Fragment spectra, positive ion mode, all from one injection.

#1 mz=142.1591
55.055 (4) = C4H7+ (C5H13N lost), 58.066 (28) = C3H8N+ (C6H12 lost), 84.960 (1), 142.159 (100) = C9H20N+ precursor
Call: The ion is C9H20N+. tR 238 s.
Chance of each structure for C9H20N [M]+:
- 16% 1,1-dimethyl-2-propylpyrrolidin-1-ium, CCCC1CCC[N+]1(C)C
- 7% 1,1,2,2,3-pentamethylpyrrolidin-1-ium, CC1CC[N+](C)(C)C1(C)C
- 7% 1,1,3,5-tetramethylpiperidin-1-ium, CC1CC(C)C[N+](C)(C)C1
- 70% something else

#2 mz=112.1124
58.066 (100) = C3H8N+ (C4H6 lost), 69.034 (6), 83.061 (4), 112.112 (26) = C7H14N+ precursor
Call: The ion is C7H14N+. tR 239 s.
Chance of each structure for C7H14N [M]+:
- 41% 1,1-dimethyl-3,6-dihydro-2H-pyridin-1-ium, C[N+]1(C)CC=CCC1
- 3% C=CC1CC[N+]1(C)C (in silico)
- 56% something else

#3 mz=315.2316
67.055 (18) = C5H7+, 69.071 (21) = C5H9+, 79.055 (14) = C6H7+, 81.071 (34) = C6H9+, 93.070 (39) = C7H9+, 107.086 (18) = C8H11+, 123.044 (33) = C7H7O2+, 135.117 (25) = C10H15+, 193.122 (31) = C12H17O2+, 315.232 (100) = C21H31O2+ precursor
Call: C21H31O2+; most likely C21H30O2 as [M+H]+. No structure assigned. tR 239 s.
Chance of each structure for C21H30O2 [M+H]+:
- 16% delta9-Tetrahydrocannabinol, CCCCCc1cc(O)c2c(c1)OC(C)(C)C1CCC(C)=CC21
- 14% Cannabidiol, C=C(C)C1CCC(C)=CC1c1c(O)cc(CCCCC)cc1O
- 4% C=C(C)C1CC(C)C=CC1c1c(O)cc(CCCCC)cc1O
- 4% C=C(C)C1CCC=C(C)C1c1c(O)cc(CCCCC)cc1O
- 62% something else

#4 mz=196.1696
55.019 (18) = C3H3O+, 55.055 (100) = C4H7+, 57.071 (42) = C4H9+, 68.058 (12), 69.071 (55) = C5H9+, 79.055 (12) = C6H7+, 81.071 (31) = C6H9+, 83.086 (30) = C6H11+, 91.055 (18) = C7H7+, 95.086 (22) = C7H11+
Call: The ion is C12H22NO+. tR 240 s.

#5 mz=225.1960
69.046 (11) = C3H5N2+, 81.045 (8) = C4H5N2+, 82.053 (9), 95.061 (54) = C5H7N2+, 96.069 (16), 109.076 (8) = C6H9N2+, 121.076 (7) = C7H9N2+, 207.186 (100) = C13H23N2+ (H2O lost), 208.189 (14), 225.196 (84) = C13H25N2O+ precursor
Call: C13H25N2O+; most likely C13H24N2O as [M+H]+. No structure assigned. tR 240 s.
Chance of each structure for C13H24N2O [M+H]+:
- 31% 1-(1H-imidazol-2-yl)decan-1-ol, CCCCCCCCCC(O)c1ncc[nH]1
- 69% something else

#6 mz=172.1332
55.055 (23) = C4H7+, 58.066 (10), 59.050 (6) = C3H7O+, 67.055 (100) = C5H7+, 74.061 (21), 81.070 (10) = C6H9+ (C3H9NO2 lost), 83.086 (9) = C6H11+ (C3H7NO2 lost), 95.086 (7) = C7H11+ (C2H7NO2 lost), 109.101 (70) = C8H13+ (CH5NO2 lost), 110.105 (5)
Call: The ion is C9H18NO2+. tR 241 s.

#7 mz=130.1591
53.003 (10), 57.071 (38) = C4H9+ (C4H11N lost), 58.066 (6) = C3H8N+ (C5H12 lost), 72.081 (4) = C4H10N+ (C4H10 lost), 74.097 (4) = C4H12N+ (C4H8 lost), 75.056 (3), 85.102 (42) = C6H13+ (C2H7N lost), 86.105 (2), 103.087 (3), 130.159 (100) = C8H20N+ precursor
Call: The ion is C8H20N+. Class: Organonitrogen compounds. tR 242 s.

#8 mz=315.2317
67.055 (19) = C5H7+, 69.071 (27) = C5H9+, 81.071 (38) = C6H9+, 91.055 (18) = C7H7+, 93.070 (50) = C7H9+, 107.086 (17) = C8H11+, 123.044 (40) = C7H7O2+, 135.117 (20) = C10H15+, 193.122 (37) = C12H17O2+, 315.231 (100) = C21H31O2+ precursor
Call: C21H31O2+; most likely C21H30O2 as [M+H]+. No structure assigned. tR 243 s.
Chance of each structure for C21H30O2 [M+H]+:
- 16% delta9-Tetrahydrocannabinol, CCCCCc1cc(O)c2c(c1)OC(C)(C)C1CCC(C)=CC21
- 14% Cannabidiol, C=C(C)C1CCC(C)=CC1c1c(O)cc(CCCCC)cc1O
- 4% C=C(C)C1CC(C)C=CC1c1c(O)cc(CCCCC)cc1O
- 4% C=C(C)C1CCC=C(C)C1c1c(O)cc(CCCCC)cc1O
- 62% something else

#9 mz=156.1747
55.055 (8) = C4H7+, 58.066 (30) = C3H8N+ (C7H14 lost), 67.055 (7) = C5H7+ (C5H15N lost), 69.071 (10) = C5H9+ (C5H13N lost), 72.081 (3) = C4H10N+ (C6H12 lost), 72.938 (3), 97.065 (3), 100.112 (3) = C6H14N+ (C4H8 lost), 114.091 (3), 156.175 (100) = C10H22N+ precursor
Call: The ion is C10H22N+. tR 245 s.

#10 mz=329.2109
67.055 (55) = C5H7+, 81.070 (34) = C6H9+, 98.985 (44), 100.113 (37), 107.086 (100) = C8H11+, 109.101 (70) = C8H13+, 151.112 (36) = C10H15O+, 193.122 (45) = C12H17O2+, 205.122 (64) = C13H17O2+, 313.216 (43)
Call: The ion is C21H29O3+. tR 245 s.

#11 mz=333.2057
107.086 (15) = C8H11+, 125.096 (9) = C8H13O+, 150.031 (13) = C8H6O3+•, 153.091 (46) = C9H13O2+, 207.101 (100) = C12H15O3+, 208.105 (11), 263.165 (15) = C16H23O3+ (C4H6O lost), 275.164 (59), 276.167 (12), 333.206 (70) = C20H29O4+ precursor
Call: C20H29O4+; most likely C20H28O4 as [M+H]+. No structure assigned. Class: Benzopyrans. tR 246 s.
Chance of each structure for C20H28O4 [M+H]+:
- 52% Cannabichromanon, CCCCCc1cc(O)c2c(c1)OC(C)(C)C(CCC(C)=O)C2=O
- 48% something else

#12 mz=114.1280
55.055 (15) = C4H7+ (C3H9N lost), 58.066 (3) = C3H8N+ (C4H8 lost), 67.055 (1), 69.071 (16) = C5H9+ (C2H7N lost), 79.055 (5), 86.061 (1), 96.081 (3), 97.065 (1), 97.101 (3) = C7H13+ (NH3 lost), 114.128 (100) = C7H16N+ precursor
Call: C7H16N+; most likely C7H15N as [M+H]+. No structure assigned. tR 246 s.
Chance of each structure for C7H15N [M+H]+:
- 11% Azocane, C1CCCNCCC1
- 5% 2,6-Dimethylpiperidine, CC1CCCC(C)N1
- 5% 2-ethylpiperidine, CCC1CCCCN1
- 4% 2,4-dimethylpiperidine, CC1CCNC(C)C1
- 75% something else

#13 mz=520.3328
87.045 (10) = C4H7O2+, 89.060 (100) = C4H9O2+ from *CCOCCO, 133.086 (51) = C6H13O3+ from *CCOCCOCCO, 177.112 (9) = C8H17O4+ from *CCOCCOCCOCCO, 503.306 (39) = C22H47O12+ (NH3 lost), 504.310 (9), 520.333 (62) = C22H50NO12+ precursor
Call: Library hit: undecaethylene glycol; C22H46O12; [M+NH4]+; OCCOCCOCCOCCOCCOCCOCCOCCOCCOCCOCCO. Class: Organic oxygen compounds > Organooxygen compounds. tR 247 s.

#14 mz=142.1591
55.055 (4) = C4H7+ (C5H13N lost), 58.066 (29) = C3H8N+ (C6H12 lost), 142.159 (100) = C9H20N+ precursor
Call: The ion is C9H20N+. tR 247 s.

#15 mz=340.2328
57.034 (100) = C3H5O+, 59.050 (63) = C3H7O+, 73.029 (36) = C3H5O2+, 75.045 (39) = C3H7O2+, 100.112 (18), 115.075 (57) = C6H11O2+, 133.086 (39) = C6H13O3+, 173.117 (18) = C9H17O3+, 191.127 (32) = C9H19O4+, 325.221 (90)
Call: C15H34NO7+; most likely C15H30O7 as [M+NH4]+. No structure assigned. tR 247 s.

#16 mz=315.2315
67.055 (22) = C5H7+, 69.071 (16) = C5H9+, 81.070 (33) = C6H9+, 93.070 (43) = C7H9+, 107.086 (18) = C8H11+, 123.044 (34) = C7H7O2+, 135.117 (32) = C10H15+, 193.122 (33) = C12H17O2+, 259.169 (14) = C17H23O2+ (C4H8 lost), 315.232 (100) = C21H31O2+ precursor
Call: C21H31O2+; most likely C21H30O2 as [M+H]+. No structure assigned. tR 249 s.
Chance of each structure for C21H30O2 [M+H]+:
- 16% delta9-Tetrahydrocannabinol, CCCCCc1cc(O)c2c(c1)OC(C)(C)C1CCC(C)=CC21
- 14% Cannabidiol, C=C(C)C1CCC(C)=CC1c1c(O)cc(CCCCC)cc1O
- 4% C=C(C)C1CC(C)C=CC1c1c(O)cc(CCCCC)cc1O
- 4% C=C(C)C1CCC=C(C)C1c1c(O)cc(CCCCC)cc1O
- 62% something else

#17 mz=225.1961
69.045 (9) = C3H5N2+, 81.045 (10) = C4H5N2+, 82.053 (10), 95.061 (61) = C5H7N2+, 96.069 (14), 109.076 (8) = C6H9N2+, 121.076 (8) = C7H9N2+, 207.185 (100) = C13H23N2+ (H2O lost), 208.189 (20), 225.196 (90) = C13H25N2O+ precursor
Call: C13H25N2O+; most likely C13H24N2O as [M+H]+. No structure assigned. tR 249 s.
Chance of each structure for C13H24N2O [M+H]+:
- 31% 1-(1H-imidazol-2-yl)decan-1-ol, CCCCCCCCCC(O)c1ncc[nH]1
- 69% something else

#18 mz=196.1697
55.055 (100) = C4H7+, 57.071 (38) = C4H9+, 67.055 (24) = C5H7+, 69.071 (63) = C5H9+, 79.055 (15) = C6H7+, 81.071 (28) = C6H9+, 82.074 (13), 83.086 (36) = C6H11+, 91.055 (24) = C7H7+, 95.086 (26) = C7H11+
Call: The ion is C12H22NO+. tR 249 s.

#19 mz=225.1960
69.046 (10) = C3H5N2+, 81.045 (9) = C4H5N2+, 82.053 (9), 95.061 (62) = C5H7N2+, 96.069 (14), 109.076 (7) = C6H9N2+, 121.076 (8) = C7H9N2+, 207.186 (97) = C13H23N2+ (H2O lost), 208.189 (15), 225.196 (100) = C13H25N2O+ precursor
Call: C13H25N2O+; most likely C13H24N2O as [M+H]+. No structure assigned. tR 250 s.
Chance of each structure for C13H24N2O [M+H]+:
- 31% 1-(1H-imidazol-2-yl)decan-1-ol, CCCCCCCCCC(O)c1ncc[nH]1
- 69% something else

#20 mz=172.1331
55.055 (18) = C4H7+, 58.066 (8), 59.050 (8) = C3H7O+, 67.055 (100) = C5H7+, 69.071 (7) = C5H9+, 74.061 (16), 81.071 (9) = C6H9+ (C3H9NO2 lost), 83.086 (6) = C6H11+ (C3H7NO2 lost), 95.086 (6) = C7H11+ (C2H7NO2 lost), 109.101 (69) = C8H13+ (CH5NO2 lost)
Call: The ion is C9H18NO2+. tR 250 s.

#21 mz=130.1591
53.003 (7), 57.071 (36) = C4H9+ (C4H11N lost), 58.066 (7) = C3H8N+ (C5H12 lost), 58.074 (2), 72.081 (3) = C4H10N+ (C4H10 lost), 74.097 (9) = C4H12N+ (C4H8 lost), 85.102 (34) = C6H13+ (C2H7N lost), 86.105 (2), 103.087 (3), 130.159 (100) = C8H20N+ precursor
Call: The ion is C8H20N+. tR 252 s.

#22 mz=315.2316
67.055 (15) = C5H7+, 69.071 (19) = C5H9+, 81.070 (38) = C6H9+, 93.070 (42) = C7H9+, 107.086 (12) = C8H11+, 123.044 (36) = C7H7O2+, 135.117 (24) = C10H15+, 193.122 (40) = C12H17O2+, 259.168 (13), 315.231 (100) = C21H31O2+ precursor
Call: C21H31O2+; most likely C21H30O2 as [M+H]+. No structure assigned. tR 252 s.
Chance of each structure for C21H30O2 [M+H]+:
- 16% delta9-Tetrahydrocannabinol, CCCCCc1cc(O)c2c(c1)OC(C)(C)C1CCC(C)=CC21
- 14% Cannabidiol, C=C(C)C1CCC(C)=CC1c1c(O)cc(CCCCC)cc1O
- 4% C=C(C)C1CC(C)C=CC1c1c(O)cc(CCCCC)cc1O
- 4% C=C(C)C1CCC=C(C)C1c1c(O)cc(CCCCC)cc1O
- 62% something else

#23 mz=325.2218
57.034 (100) = C3H5O+, 59.050 (88) = C3H7O+, 73.029 (25) = C3H5O2+, 75.045 (51) = C3H7O2+, 99.081 (12) = C6H11O+, 115.076 (35) = C6H11O2+, 133.086 (40) = C6H13O3+, 173.117 (13) = C9H17O3+, 191.128 (14) = C9H19O4+, 325.221 (16) = C15H33O7+ precursor
Call: C15H33O7+; most likely C15H32O7 as [M+H]+. No structure assigned. tR 253 s.
Chance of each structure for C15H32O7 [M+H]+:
- 12% CC(O)COCC(COCC(C)OCC(C)O)OCC(C)O
- 5% CC(O)COC(C)COCC(O)COC(C)COC(C)CO
- 83% something else

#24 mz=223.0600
78.047 (7) = C6H6+•, 107.050 (9) = C7H7O+, 134.036 (6) = C8H6O2+•, 149.023 (9), 162.031 (14) = C9H6O3+•, 163.039 (5) = C9H7O3+ (C2H4O2 lost), 190.026 (6) = C10H6O4+•, 207.029 (5) = C10H7O5+ (CH4 lost), 208.036 (7) = C10H8O5+•, 223.060 (100) = C11H11O5+ precursor
Call: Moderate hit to Isofraxidin, o1c(=O)ccc2cc(OC)c(O)c(OC)c12; C11H10O5 as [M+H]+. The formula is firmer than the structure. Compound class: Phenylpropanoids and polyketides > Coumarins and derivatives. tR 254 s.

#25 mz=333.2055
107.086 (9) = C8H11+, 125.096 (11) = C8H13O+, 150.031 (18) = C8H6O3+•, 153.091 (50) = C9H13O2+, 207.101 (100) = C12H15O3+, 208.105 (13), 263.164 (13), 275.164 (58), 276.168 (10), 333.206 (73) = C20H29O4+ precursor
Call: C20H29O4+; most likely C20H28O4 as [M+H]+. No structure assigned. Class: Benzopyrans. tR 255 s.
Chance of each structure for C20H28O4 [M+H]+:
- 52% Cannabichromanon, CCCCCc1cc(O)c2c(c1)OC(C)(C)C(CCC(C)=O)C2=O
- 48% something else

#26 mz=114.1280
55.055 (14) = C4H7+ (C3H9N lost), 58.066 (2) = C3H8N+ (C4H8 lost), 67.055 (1), 69.071 (13) = C5H9+ (C2H7N lost), 79.055 (5), 86.061 (1), 96.081 (3), 97.065 (1), 97.102 (3) = C7H13+ (NH3 lost), 114.128 (100) = C7H16N+ precursor
Call: C7H16N+; most likely C7H15N as [M+H]+. No structure assigned. tR 256 s.
Chance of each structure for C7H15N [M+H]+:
- 11% Azocane, C1CCCNCCC1
- 5% 2,6-Dimethylpiperidine, CC1CCCC(C)N1
- 5% 2-ethylpiperidine, CCC1CCCCN1
- 4% 2,4-dimethylpiperidine, CC1CCNC(C)C1
- 75% something else

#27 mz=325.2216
57.034 (79) = C3H5O+, 59.050 (100) = C3H7O+, 73.029 (21) = C3H5O2+, 75.045 (34) = C3H7O2+, 115.076 (29) = C6H11O2+, 117.091 (10) = C6H13O2+, 133.086 (31) = C6H13O3+, 173.118 (10) = C9H17O3+, 191.128 (15) = C9H19O4+, 325.221 (10) = C15H33O7+ precursor
Call: C15H33O7+; most likely C15H32O7 as [M+H]+. No structure assigned. tR 256 s.
Chance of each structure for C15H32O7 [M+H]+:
- 12% CC(O)COCC(COCC(C)OCC(C)O)OCC(C)O
- 5% CC(O)COC(C)COCC(O)COC(C)COC(C)CO
- 83% something else

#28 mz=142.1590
55.055 (4) = C4H7+ (C5H13N lost), 58.066 (29) = C3H8N+ (C6H12 lost), 142.159 (100) = C9H20N+ precursor
Call: The ion is C9H20N+. tR 257 s.
Chance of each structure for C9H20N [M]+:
- 16% 1,1-dimethyl-2-propylpyrrolidin-1-ium, CCCC1CCC[N+]1(C)C
- 7% 1,1,2,2,3-pentamethylpyrrolidin-1-ium, CC1CC[N+](C)(C)C1(C)C
- 7% 1,1,3,5-tetramethylpiperidin-1-ium, CC1CC(C)C[N+](C)(C)C1
- 70% something else

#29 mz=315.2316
67.055 (16) = C5H7+, 69.071 (19) = C5H9+, 79.055 (16) = C6H7+, 81.071 (35) = C6H9+, 93.070 (41) = C7H9+, 107.086 (14) = C8H11+, 123.044 (27) = C7H7O2+, 135.117 (24) = C10H15+, 193.122 (29) = C12H17O2+, 315.231 (100) = C21H31O2+ precursor
Call: C21H31O2+; most likely C21H30O2 as [M+H]+. No structure assigned. tR 258 s.
Chance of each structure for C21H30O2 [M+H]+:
- 16% delta9-Tetrahydrocannabinol, CCCCCc1cc(O)c2c(c1)OC(C)(C)C1CCC(C)=CC21
- 14% Cannabidiol, C=C(C)C1CCC(C)=CC1c1c(O)cc(CCCCC)cc1O
- 4% C=C(C)C1CC(C)C=CC1c1c(O)cc(CCCCC)cc1O
- 4% C=C(C)C1CCC=C(C)C1c1c(O)cc(CCCCC)cc1O
- 62% something else

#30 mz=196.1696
55.055 (100) = C4H7+, 57.071 (36) = C4H9+, 67.055 (22) = C5H7+, 69.071 (54) = C5H9+, 81.071 (23) = C6H9+, 83.086 (24) = C6H11+, 91.055 (21) = C7H7+, 93.070 (10) = C7H9+, 95.086 (16) = C7H11+, 107.086 (14) = C8H11+ (C4H11NO lost)
Call: The ion is C12H22NO+. tR 259 s.

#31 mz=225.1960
69.046 (9) = C3H5N2+, 81.045 (10) = C4H5N2+, 82.053 (8), 95.061 (59) = C5H7N2+, 96.069 (16), 109.076 (8) = C6H9N2+, 121.076 (9) = C7H9N2+, 207.185 (100) = C13H23N2+ (H2O lost), 208.189 (15), 225.196 (85) = C13H25N2O+ precursor
Call: C13H25N2O+; most likely C13H24N2O as [M+H]+. No structure assigned. tR 259 s.
Chance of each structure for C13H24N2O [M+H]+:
- 31% 1-(1H-imidazol-2-yl)decan-1-ol, CCCCCCCCCC(O)c1ncc[nH]1
- 69% something else

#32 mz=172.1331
55.055 (28) = C4H7+, 58.066 (10), 59.050 (11) = C3H7O+, 67.055 (100) = C5H7+, 71.050 (7) = C4H7O+, 74.061 (18), 81.070 (12) = C6H9+ (C3H9NO2 lost), 83.086 (9) = C6H11+ (C3H7NO2 lost), 99.081 (7) = C6H11O+ (C3H7NO lost), 109.101 (71) = C8H13+ (CH5NO2 lost)
Call: The ion is C9H18NO2+. tR 260 s.

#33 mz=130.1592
53.003 (7), 55.055 (2) = C4H7+ (C4H13N lost), 57.071 (37) = C4H9+ (C4H11N lost), 58.066 (9) = C3H8N+ (C5H12 lost), 69.071 (2) = C5H9+ (C3H11N lost), 72.082 (5) = C4H10N+ (C4H10 lost), 74.097 (7) = C4H12N+ (C4H8 lost), 85.102 (40) = C6H13+ (C2H7N lost), 103.087 (3), 130.159 (100) = C8H20N+ precursor
Call: The ion is C8H20N+. Class: Organonitrogen compounds. tR 261 s.

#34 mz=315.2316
67.055 (20) = C5H7+, 69.071 (27) = C5H9+, 79.055 (17) = C6H7+, 81.071 (43) = C6H9+, 91.055 (17) = C7H7+, 93.070 (47) = C7H9+, 123.044 (39) = C7H7O2+, 135.117 (25) = C10H15+, 193.122 (40) = C12H17O2+, 315.232 (100) = C21H31O2+ precursor
Call: C21H31O2+; most likely C21H30O2 as [M+H]+. No structure assigned. tR 262 s.
Chance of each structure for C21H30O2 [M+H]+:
- 16% delta9-Tetrahydrocannabinol, CCCCCc1cc(O)c2c(c1)OC(C)(C)C1CCC(C)=CC21
- 14% Cannabidiol, C=C(C)C1CCC(C)=CC1c1c(O)cc(CCCCC)cc1O
- 4% C=C(C)C1CC(C)C=CC1c1c(O)cc(CCCCC)cc1O
- 4% C=C(C)C1CCC=C(C)C1c1c(O)cc(CCCCC)cc1O
- 62% something else

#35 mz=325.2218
57.034 (100) = C3H5O+, 59.050 (83) = C3H7O+, 73.029 (24) = C3H5O2+, 75.045 (52) = C3H7O2+, 98.985 (11), 115.076 (33) = C6H11O2+, 133.086 (49) = C6H13O3+, 173.118 (14) = C9H17O3+, 191.127 (15) = C9H19O4+, 325.221 (15) = C15H33O7+ precursor
Call: C15H33O7+; most likely C15H32O7 as [M+H]+. No structure assigned. tR 263 s.
Chance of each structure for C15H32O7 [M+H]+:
- 12% CC(O)COCC(COCC(C)OCC(C)O)OCC(C)O
- 5% CC(O)COC(C)COCC(O)COC(C)COC(C)CO
- 83% something else

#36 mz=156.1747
55.055 (9) = C4H7+, 58.066 (34) = C3H8N+ (C7H14 lost), 67.055 (5) = C5H7+ (C5H15N lost), 69.071 (11) = C5H9+ (C5H13N lost), 72.082 (4) = C4H10N+ (C6H12 lost), 72.938 (4), 97.065 (10), 114.092 (4), 139.075 (5), 156.175 (100) = C10H22N+ precursor
Call: The ion is C10H22N+. tR 264 s.

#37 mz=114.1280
53.003 (1), 55.055 (17) = C4H7+ (C3H9N lost), 58.066 (2) = C3H8N+ (C4H8 lost), 69.071 (13) = C5H9+ (C2H7N lost), 72.081 (1) = C4H10N+ (C3H6 lost), 79.055 (5), 96.081 (4), 97.066 (1), 97.102 (3) = C7H13+ (NH3 lost), 114.128 (100) = C7H16N+ precursor
Call: The ion is C7H16N+. tR 265 s.

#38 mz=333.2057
107.086 (15) = C8H11+, 125.096 (11) = C8H13O+, 150.031 (20) = C8H6O3+•, 153.091 (52) = C9H13O2+, 207.101 (100) = C12H15O3+, 208.105 (12), 263.164 (14), 275.164 (57) = C17H23O3+ (C3H6O lost), 276.167 (10), 333.205 (60) = C20H29O4+ precursor
Call: C20H29O4+; most likely C20H28O4 as [M+H]+. No structure assigned. tR 265 s.
Chance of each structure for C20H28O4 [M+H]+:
- 52% Cannabichromanon, CCCCCc1cc(O)c2c(c1)OC(C)(C)C(CCC(C)=O)C2=O
- 48% something else

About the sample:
Organism listed for the study: Water
Sample metadata: method: pre-defined method, reversed-phase LC-HRMS; material: river water passive sampler extract
